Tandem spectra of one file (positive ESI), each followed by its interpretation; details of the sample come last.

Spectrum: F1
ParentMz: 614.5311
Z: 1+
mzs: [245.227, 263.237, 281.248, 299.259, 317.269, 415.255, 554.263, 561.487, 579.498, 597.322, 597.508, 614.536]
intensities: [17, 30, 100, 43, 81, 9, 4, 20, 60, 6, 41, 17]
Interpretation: Ion C36H72NO6+, likely [M+NH4]+ of C36H68O6; structure open. Confidence 0.90. Retention time: 3.1 min.
Peak assignments: 245.227: C18H29+; 263.237: C18H31O+; 281.248: C18H33O2+; 299.259: C18H35O3+; 317.269: C18H37O4+; 561.487: C36H65O4+ loss of 2 H2O + NH3; 579.498: C36H67O5+ loss of H2O + NH3; 597.508: C36H69O6+ loss of NH3; 614.536: precursor

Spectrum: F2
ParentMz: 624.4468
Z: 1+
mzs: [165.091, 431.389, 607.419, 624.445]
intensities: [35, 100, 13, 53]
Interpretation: Ion C35H62NO8+, likely [M+NH4]+ of C35H58O8; structure open. Class: Prenol lipids. Confidence 1.00. Retention time: 3.2 min.
Peak assignments: 165.091: C10H13O2+; 431.389: C29H51O2+; 607.419: C35H59O8+ loss of NH3; 624.445: precursor
Chance of each structure for C35H58O8 [M+NH4]+: Cc1c(C)c2c(c(C)c1OC1OC(C(=O)O)C(O)C(O)C1O)CCC(C)(CCCC(C)CCCC(C)CCCC(C)C)O2 (in silico): 0.23; something else: 0.77

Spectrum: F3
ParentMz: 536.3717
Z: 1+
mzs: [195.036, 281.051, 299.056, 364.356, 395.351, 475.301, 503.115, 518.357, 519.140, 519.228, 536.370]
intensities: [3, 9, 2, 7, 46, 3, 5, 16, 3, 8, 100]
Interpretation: Fragments are those of a lysophosphatidylethanolamine. Mass fits LPE 22:1, C27H54NO7P, as [M+H]+. Retention time: 3.7 min.
Peak assignments: 364.356: C24H46NO+; 395.351: C25H47O3+; 536.370: precursor

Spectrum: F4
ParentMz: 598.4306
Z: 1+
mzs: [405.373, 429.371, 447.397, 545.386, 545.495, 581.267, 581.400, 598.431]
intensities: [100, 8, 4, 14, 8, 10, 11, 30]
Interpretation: Ion C33H60NO8+, likely [M+NH4]+ of C33H56O8; structure open. Confidence 0.92. Retention time: 3.9 min.
Peak assignments: 405.373: C27H49O2+; 429.371: C29H49O2+; 545.386: C33H53O6+ loss of 2 H2O + NH3; 598.431: precursor
Chance of each structure for C33H56O8 [M+NH4]+: CCCCCCCCCCCCCCCCCCCCCc1cc(O)cc(OC2OC(C(=O)O)C(O)C(O)C2O)c1 (in silico): 0.21; something else: 0.79

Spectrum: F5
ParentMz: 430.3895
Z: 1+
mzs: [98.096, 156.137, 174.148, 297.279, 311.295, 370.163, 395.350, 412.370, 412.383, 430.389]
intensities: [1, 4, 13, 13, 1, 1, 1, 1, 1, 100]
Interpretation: Ion C25H52NO4+, likely [M+H]+ of C25H51NO4; structure open. Class: Fatty Acyls. Confidence 0.98. Retention time: 4.4 min.
Peak assignments: 98.096: C6H12N+; 174.148: C9H20NO2+; 297.279: C19H37O2+; 311.295: C20H39O2+; 395.350: C25H47O3+ loss of H2O + NH3; 430.389: precursor
Chance of each structure for C25H51NO4 [M+H]+: CCCCCCCCCCCCCCCC(=O)OC(C)CN(CC(C)O)CC(C)O (in silico): 0.17; something else: 0.83

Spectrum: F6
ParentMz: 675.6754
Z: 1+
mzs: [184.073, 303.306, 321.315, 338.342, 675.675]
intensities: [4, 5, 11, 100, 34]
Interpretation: Ion formula C44H87N2O2+; adduct and structure open. Class: Fatty Acyls. Confidence 0.98. Retention time: 4.6 min.
Peak assignments: 303.306: C22H39+; 321.315: C22H41O+; 338.342: C22H44NO+; 675.675: precursor

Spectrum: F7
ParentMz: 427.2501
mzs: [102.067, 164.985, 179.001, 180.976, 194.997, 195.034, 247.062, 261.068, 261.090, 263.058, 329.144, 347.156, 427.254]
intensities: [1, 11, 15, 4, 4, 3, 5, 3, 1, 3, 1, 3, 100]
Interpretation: Not annotated. Retention time: 4.7 min.

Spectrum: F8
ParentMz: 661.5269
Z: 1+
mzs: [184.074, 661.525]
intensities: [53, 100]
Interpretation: Ion C36H74N2O6P+, likely [M+H]+ of C36H73N2O6P; structure open. Confidence 0.99. Retention time: 4.8 min.
Peak assignments: 184.074: C5H15NO4P+; 661.525: precursor

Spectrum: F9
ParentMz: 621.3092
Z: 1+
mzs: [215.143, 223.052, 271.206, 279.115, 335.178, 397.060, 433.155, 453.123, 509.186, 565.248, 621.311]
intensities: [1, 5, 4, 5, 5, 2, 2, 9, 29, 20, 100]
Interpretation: Ion C33H51O7P2+, likely [M+H]+ of C33H50O7P2; structure open. Confidence 0.94. Retention time: 5.0 min.
Peak assignments: 215.143: C15H19O+; 223.052: C11H12O3P+; 271.206: C19H27O+; 279.115: C15H20O3P+; 397.060: C17H19O7P2+; 433.155: C19H31O7P2+; 453.123: C21H27O7P2+; 509.186: C25H35O7P2+; 565.248: C29H43O7P2+ loss of C4H8; 621.311: precursor
Chance of each structure for C33H50O7P2 [M+H]+: CC(C)(C)c1ccc(OP2OCC3(CO2)COP(=O)(Oc2ccc(C(C)(C)C)cc2C(C)(C)C)OC3)c(C(C)(C)C)c1: 0.30; CC(C)(C)c1ccc(OP2(=O)OCC3(CO2)COP(=O)(c2ccc(C(C)(C)C)cc2C(C)(C)C)OC3)c(C(C)(C)C)c1 (in silico): 0.04; something else: 0.66

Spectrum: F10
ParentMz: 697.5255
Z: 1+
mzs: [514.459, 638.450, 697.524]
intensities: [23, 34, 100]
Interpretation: [M+Na]+ of SM 32:1;O2, C37H75N2O6P. Confidence 0.96. Retention time: 5.2 min.
Peak assignments: 638.450: C34H66NNaO6P+ loss of C3H9N; 697.524: precursor

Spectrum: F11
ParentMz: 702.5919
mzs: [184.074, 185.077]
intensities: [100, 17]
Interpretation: No confident match or formula. Retention time: 5.4 min.

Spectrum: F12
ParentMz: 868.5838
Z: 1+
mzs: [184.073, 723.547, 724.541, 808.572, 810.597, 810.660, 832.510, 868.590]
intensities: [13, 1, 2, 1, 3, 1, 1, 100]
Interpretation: Precursor ion composition C51H83NO8P+; no structure assigned. Retention time: 5.4 min.
Peak assignments: 184.073: C5H15NO4P+; 723.547: C46H76O4P+; 724.541: C45H75NO4P+; 868.590: precursor

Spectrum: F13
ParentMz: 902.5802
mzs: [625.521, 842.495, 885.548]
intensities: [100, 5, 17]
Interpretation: No annotation. Retention time: 5.6 min.

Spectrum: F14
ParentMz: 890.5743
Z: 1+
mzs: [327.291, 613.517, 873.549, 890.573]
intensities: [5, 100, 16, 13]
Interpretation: Ion C46H85NO13P+, likely [M+NH4]+ of C46H81O13P; structure open. Class: Glycerophospholipids. Confidence 0.99. Retention time: 5.7 min.
Peak assignments: 327.291: C20H39O3+; 613.517: C40H69O4+; 873.549: C46H82O13P+ loss of NH3; 890.573: precursor

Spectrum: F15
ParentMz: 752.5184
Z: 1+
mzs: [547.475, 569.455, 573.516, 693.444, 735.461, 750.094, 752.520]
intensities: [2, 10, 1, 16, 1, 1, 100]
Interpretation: Ion C40H76NNaO8P+, likely [M+Na]+ of C40H76NO8P; structure open. Class: Glycerophospholipids. Confidence 0.97. Retention time: 5.8 min.
Peak assignments: 693.444: C37H67NaO8P+ loss of C3H9N; 752.520: precursor

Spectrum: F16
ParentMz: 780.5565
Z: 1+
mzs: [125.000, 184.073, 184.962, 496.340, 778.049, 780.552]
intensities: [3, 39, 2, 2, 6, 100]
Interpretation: PC 36:5, C44H78NO8P, [M+H]+; phosphatidylcholine by its class-specific fragments. Only the total of carbons and double bonds is known. Retention time: 5.9 min.
Peak assignments: 125.000: C2H6O4P+; 184.073: C5H15NO4P+; 496.340: C24H51NO7P+; 780.552: precursor

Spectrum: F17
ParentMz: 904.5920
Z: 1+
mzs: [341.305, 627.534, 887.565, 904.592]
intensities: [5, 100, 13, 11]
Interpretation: Ion C47H87NO13P+, likely [M+NH4]+ of C47H83O13P; structure open. Class: Glycerophospholipids. Confidence 0.99. Retention time: 6.0 min.
Peak assignments: 341.305: C21H41O3+; 627.534: C41H71O4+; 887.565: C47H84O13P+ loss of NH3; 904.592: precursor

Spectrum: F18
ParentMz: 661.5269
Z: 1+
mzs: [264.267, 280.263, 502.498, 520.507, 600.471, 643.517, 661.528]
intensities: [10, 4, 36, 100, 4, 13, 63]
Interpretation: [M+H]+ of PE-Cer 34:1;O2, C36H73N2O6P. Confidence 0.93. Retention time: 6.0 min.
Peak assignments: 264.267: C18H34N+; 280.263: C18H34NO+; 502.498: C34H64NO+; 520.507: C34H66NO2+; 643.517: C36H72N2O5P+ loss of H2O; 661.528: precursor

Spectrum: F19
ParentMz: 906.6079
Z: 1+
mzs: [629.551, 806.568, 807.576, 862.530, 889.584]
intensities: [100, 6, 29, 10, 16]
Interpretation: PI 38:3, C47H85O13P, [M+NH4]+; phosphatidylinositol by its class-specific fragments. Retention time: 6.2 min.
Peak assignments: 629.551: C41H73O4+; 807.576: C43H84O11P+ loss of C4H5NO2; 889.584: C47H86O13P+ loss of NH3

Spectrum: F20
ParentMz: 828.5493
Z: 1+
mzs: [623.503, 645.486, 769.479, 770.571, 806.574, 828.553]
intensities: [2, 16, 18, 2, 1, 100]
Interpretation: Ion C46H80NNaO8P+, likely [M+Na]+ of C46H80NO8P; structure open. Confidence 0.92. Retention time: 6.2 min.
Peak assignments: 769.479: C43H71NaO8P+ loss of C3H9N; 828.553: precursor

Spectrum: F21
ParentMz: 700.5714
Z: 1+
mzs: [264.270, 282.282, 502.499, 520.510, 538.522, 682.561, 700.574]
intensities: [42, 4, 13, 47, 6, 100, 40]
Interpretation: [M+H]+ of HexCer 18:1;O2/16:0, C40H77NO8 (rule-based lipid annotation). Double-bond positions are not determined. Retention time: 6.3 min.
Peak assignments: 264.270: C18H34N+; 282.282: C18H36NO+; 502.499: C34H64NO+; 520.510: C34H66NO2+; 538.522: C34H68NO3+; 682.561: C40H76NO7+ loss of H2O; 700.574: precursor

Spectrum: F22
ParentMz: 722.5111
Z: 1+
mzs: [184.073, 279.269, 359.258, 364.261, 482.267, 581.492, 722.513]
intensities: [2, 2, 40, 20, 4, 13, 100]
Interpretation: Ion C41H73NO7P+, likely [M+H]+ of C41H72NO7P; structure open. Class: Glycerophospholipids. Confidence 1.00. Retention time: 6.4 min.
Peak assignments: 184.073: C5H15NO4P+; 279.269: C19H35O+; 359.258: C23H35O3+; 482.267: C25H41NO6P+; 722.513: precursor

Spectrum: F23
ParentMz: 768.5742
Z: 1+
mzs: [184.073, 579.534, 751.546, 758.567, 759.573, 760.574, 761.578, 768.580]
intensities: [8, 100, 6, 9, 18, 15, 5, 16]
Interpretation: phosphatidylglycerol (or its isomer BMP); PG 34:0; C40H79O10P; [M+NH4]+. Sum composition; the individual chains are not resolved. Retention time: 6.4 min.
Peak assignments: 579.534: C37H71O4+; 751.546: C40H80O10P+ loss of NH3; 768.580: precursor

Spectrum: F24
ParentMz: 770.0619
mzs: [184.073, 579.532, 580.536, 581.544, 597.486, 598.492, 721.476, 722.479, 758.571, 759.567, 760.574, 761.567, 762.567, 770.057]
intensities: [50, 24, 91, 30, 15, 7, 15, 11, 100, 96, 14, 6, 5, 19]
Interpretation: No confident match or formula. Retention time: 6.4 min.

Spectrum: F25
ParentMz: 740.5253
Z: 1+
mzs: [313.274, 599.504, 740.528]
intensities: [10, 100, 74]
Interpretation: Ion formula C41H75NO8P+; adduct and structure open. Class: Glycerophospholipids. Confidence 0.93. Retention time: 6.5 min.
Peak assignments: 313.274: C19H37O3+; 599.504: C39H67O4+; 740.528: precursor

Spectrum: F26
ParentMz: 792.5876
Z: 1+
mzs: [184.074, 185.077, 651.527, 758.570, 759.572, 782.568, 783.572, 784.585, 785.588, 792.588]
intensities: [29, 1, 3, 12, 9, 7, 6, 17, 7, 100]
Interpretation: [M+H]+ of PC O-38:6, C46H82NO7P (rule-based lipid annotation). Only the total of carbons and double bonds is known. Retention time: 6.5 min.
Peak assignments: 184.074: C5H15NO4P+; 792.588: precursor

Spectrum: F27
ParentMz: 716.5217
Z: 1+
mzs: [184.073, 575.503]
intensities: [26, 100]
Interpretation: Ion formula C39H75NO8P+; adduct and structure open. Class: Glycerophospholipids. Confidence 1.00. Retention time: 6.5 min.
Peak assignments: 184.073: C5H15NO4P+; 575.503: C37H67O4+

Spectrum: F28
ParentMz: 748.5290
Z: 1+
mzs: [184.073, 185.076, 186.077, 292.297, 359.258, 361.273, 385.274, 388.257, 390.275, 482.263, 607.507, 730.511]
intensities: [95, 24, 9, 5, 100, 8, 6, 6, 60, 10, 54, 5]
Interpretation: Ion formula C43H75NO7P+; adduct and structure open. Class: Glycerophospholipids. Confidence 1.00. Retention time: 6.5 min.
Peak assignments: 184.073: C5H15NO4P+; 359.258: C23H35O3+; 361.273: C23H37O3+; 390.275: C20H41NO4P+

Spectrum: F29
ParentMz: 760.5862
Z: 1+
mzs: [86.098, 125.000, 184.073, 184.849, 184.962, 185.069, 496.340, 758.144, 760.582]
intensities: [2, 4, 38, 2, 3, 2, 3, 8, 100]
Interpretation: Fragments are those of a phosphatidylcholine. Mass fits PC 34:1, C42H82NO8P, as [M+H]+. Retention time: 6.8 min.
Peak assignments: 125.000: C2H6O4P+; 184.073: C5H15NO4P+; 496.340: C24H51NO7P+; 760.582: precursor

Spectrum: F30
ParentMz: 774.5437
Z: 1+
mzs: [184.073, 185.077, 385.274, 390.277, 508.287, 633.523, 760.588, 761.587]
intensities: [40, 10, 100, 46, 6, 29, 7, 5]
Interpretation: Ion formula C45H77NO7P+; adduct and structure open. Class: Glycerophospholipids. Confidence 1.00. Retention time: 6.8 min.
Peak assignments: 184.073: C5H15NO4P+; 508.287: C27H43NO6P+

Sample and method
Source: Homo sapiens
Material: serum
Treatment: before aromatase inhibitor therapy
Method: positive mode
Clinical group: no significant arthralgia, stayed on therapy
Time: baseline
Project: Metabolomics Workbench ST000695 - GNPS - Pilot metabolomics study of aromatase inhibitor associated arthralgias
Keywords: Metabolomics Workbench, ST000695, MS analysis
